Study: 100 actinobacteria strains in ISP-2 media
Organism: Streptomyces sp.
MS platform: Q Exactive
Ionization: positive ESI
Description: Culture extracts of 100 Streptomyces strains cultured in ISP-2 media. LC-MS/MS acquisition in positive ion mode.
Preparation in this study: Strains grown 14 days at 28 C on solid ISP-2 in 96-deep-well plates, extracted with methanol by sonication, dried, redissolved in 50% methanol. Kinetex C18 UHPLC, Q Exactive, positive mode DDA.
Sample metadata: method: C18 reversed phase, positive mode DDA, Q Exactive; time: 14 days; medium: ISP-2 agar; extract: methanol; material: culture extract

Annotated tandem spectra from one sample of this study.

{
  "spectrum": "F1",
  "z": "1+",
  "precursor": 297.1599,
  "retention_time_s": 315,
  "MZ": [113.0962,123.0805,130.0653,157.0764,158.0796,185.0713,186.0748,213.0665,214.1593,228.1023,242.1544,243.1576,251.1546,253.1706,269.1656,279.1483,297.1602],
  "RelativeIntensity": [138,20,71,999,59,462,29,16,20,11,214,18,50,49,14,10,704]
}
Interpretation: Main product ions: 251.1546 C17H19N2+, 242.1544 C16H20NO+, 185.0713 C11H9N2O+, 157.0764 C10H9N2+, 130.0653 C9H8N+, 113.0962 C7H13O+. The ion is C18H21N2O2+. Confidence 0.99.

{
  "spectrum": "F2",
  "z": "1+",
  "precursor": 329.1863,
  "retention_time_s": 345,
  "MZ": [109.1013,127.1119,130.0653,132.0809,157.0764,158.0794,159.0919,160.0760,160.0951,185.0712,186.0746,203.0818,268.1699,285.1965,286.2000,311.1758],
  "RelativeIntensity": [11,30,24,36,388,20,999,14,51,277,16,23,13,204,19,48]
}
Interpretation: Fragment formulas: 311.1758 C19H23N2O2+, 285.1965 C18H25N2O+, 185.0712 C11H9N2O+, 159.0919 C10H11N2+, 157.0764 C10H9N2+. C19H25N2O3+; most likely C19H24N2O3 as [M+H]+. No structure assigned. Confidence 0.77.

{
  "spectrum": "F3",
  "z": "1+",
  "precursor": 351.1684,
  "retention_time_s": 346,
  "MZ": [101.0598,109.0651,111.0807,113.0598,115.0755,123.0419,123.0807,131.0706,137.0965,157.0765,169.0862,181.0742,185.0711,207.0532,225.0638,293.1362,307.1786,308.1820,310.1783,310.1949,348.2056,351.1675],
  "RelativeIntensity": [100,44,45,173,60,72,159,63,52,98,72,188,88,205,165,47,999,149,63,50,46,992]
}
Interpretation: Main product ions: 307.1786 C18H24N2NaO+, 207.0532 C11H8N2NaO+. C19H24N2NaO3+; most likely C19H24N2O3 as [M+Na]+. No structure assigned. Confidence 0.91.

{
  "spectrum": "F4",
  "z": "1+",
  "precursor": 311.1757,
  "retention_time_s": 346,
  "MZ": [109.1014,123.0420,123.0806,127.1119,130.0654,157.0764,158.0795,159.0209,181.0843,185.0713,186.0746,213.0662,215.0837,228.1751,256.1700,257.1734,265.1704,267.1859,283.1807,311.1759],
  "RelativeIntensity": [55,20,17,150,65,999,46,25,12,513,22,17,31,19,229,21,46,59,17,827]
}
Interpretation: Ion formula probably C19H23N2O2+. This ion alone may not settle the call. Confidence 0.80.

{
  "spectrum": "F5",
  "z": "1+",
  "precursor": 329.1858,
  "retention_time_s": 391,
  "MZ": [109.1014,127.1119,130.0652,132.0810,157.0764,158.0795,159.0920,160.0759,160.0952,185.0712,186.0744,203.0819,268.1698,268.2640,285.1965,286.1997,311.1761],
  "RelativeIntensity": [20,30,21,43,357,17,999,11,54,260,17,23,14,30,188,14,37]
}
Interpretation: Peaks explained: 159.0920 C10H11N2+, 157.0764 C10H9N2+. C19H25N2O3+; most likely C19H24N2O3 as [M+H]+. No structure assigned. Confidence 0.77.
